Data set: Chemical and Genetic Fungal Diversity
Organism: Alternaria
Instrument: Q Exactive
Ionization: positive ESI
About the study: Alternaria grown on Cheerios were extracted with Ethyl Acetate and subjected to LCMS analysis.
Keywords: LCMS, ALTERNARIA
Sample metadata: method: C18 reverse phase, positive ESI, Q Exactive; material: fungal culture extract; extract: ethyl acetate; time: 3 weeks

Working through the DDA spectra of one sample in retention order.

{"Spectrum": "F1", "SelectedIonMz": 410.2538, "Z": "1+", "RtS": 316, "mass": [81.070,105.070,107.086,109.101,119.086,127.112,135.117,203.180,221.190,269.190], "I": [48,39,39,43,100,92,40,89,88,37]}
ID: Fragment formulas: 221.190 C15H25O+, 203.180 C15H23+, 127.112 C8H15O+, 119.086 C9H11+. The ion is C22H36NO6+. Likely class: Prenol lipids. Estimated probability 0.93.

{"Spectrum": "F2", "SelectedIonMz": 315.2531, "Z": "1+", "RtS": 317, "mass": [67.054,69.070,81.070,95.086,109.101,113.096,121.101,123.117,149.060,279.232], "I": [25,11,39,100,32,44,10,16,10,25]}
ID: C18H35O4+; most likely C18H34O4 as [M+H]+. No structure assigned. Estimated probability 0.88.

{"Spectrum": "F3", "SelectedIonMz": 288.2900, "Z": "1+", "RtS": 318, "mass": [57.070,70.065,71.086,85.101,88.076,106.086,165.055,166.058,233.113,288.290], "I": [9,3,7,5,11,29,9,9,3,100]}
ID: Assigned ions: 106.086 C4H12NO2+, 88.076 C4H10NO+, 57.070 C4H9+. The ion is C17H38NO2+. Estimated probability 0.97.
Chance of each structure for C17H34O2 [M+NH4]+: Methyl hexadecanoate, CCCCCCCCCCCCCCCC(=O)OC: 30%; FA 17:0, CCCCCCCCCCCCCCCCC(=O)O: 14%; something else: 56%

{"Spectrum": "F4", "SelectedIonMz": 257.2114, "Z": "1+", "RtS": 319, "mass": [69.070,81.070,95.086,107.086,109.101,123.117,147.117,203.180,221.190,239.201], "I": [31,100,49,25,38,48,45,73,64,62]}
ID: Fragments: 221.190 C15H25O+, 203.180 C15H23+, 81.070 C6H9+. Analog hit: 16-hydroxypalmitic acid | O=C(O)CCCCCCCCCCCCCCCO | [M+H]+ | delta -16.0313 | -CH4. Likely C15H28O3, observed as [M+H]+. The formula is firmer than the structure.

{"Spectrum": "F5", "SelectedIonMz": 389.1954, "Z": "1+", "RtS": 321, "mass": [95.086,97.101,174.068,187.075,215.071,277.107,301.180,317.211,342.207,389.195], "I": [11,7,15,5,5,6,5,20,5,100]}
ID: C22H29O6+; most likely C22H28O6 as [M+H]+. No structure assigned. Estimated probability 0.94.
Chance of each structure for C22H28O6 [M+H]+: CCCCCCC(=O)C1C(=O)OC2(C)C(=O)C=C3C=C(CC(C)O)OC=C3C12 (in silico): 10%; something else: 90%

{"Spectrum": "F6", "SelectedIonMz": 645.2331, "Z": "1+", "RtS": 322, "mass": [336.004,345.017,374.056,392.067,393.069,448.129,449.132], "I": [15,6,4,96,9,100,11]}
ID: No confident match or formula.

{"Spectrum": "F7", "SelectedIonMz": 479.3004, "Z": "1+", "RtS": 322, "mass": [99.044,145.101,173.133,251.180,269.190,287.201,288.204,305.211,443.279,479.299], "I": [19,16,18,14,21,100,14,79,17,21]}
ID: The ion is C27H43O7+. Likely class: Steroids and steroid derivatives. Estimated probability 1.00.

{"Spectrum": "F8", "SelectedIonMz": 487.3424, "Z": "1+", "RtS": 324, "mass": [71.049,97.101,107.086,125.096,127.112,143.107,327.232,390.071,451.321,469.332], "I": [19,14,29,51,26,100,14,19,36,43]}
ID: C30H47O5+; most likely C30H46O5 as [M+H]+. No structure assigned. Estimated probability 0.83.

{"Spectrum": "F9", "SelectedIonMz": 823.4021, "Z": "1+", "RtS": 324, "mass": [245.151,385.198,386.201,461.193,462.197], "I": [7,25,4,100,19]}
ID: Not annotated.

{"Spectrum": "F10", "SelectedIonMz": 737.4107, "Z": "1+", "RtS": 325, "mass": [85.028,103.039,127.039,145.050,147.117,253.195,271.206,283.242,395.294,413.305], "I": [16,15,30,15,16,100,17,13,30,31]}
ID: The ion is C39H61O13+. Estimated probability 0.98.

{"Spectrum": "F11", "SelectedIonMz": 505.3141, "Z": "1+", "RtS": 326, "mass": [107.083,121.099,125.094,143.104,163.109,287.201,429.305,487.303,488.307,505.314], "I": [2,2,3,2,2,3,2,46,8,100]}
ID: C27H46NaO7+; most likely C27H46O7 as [M+Na]+. No structure assigned. Estimated probability 0.97.

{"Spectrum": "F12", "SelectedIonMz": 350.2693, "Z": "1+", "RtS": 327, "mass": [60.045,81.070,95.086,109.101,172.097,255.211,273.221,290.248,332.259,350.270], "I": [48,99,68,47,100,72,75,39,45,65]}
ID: The ion is C21H36NO3+. Estimated probability 1.00.
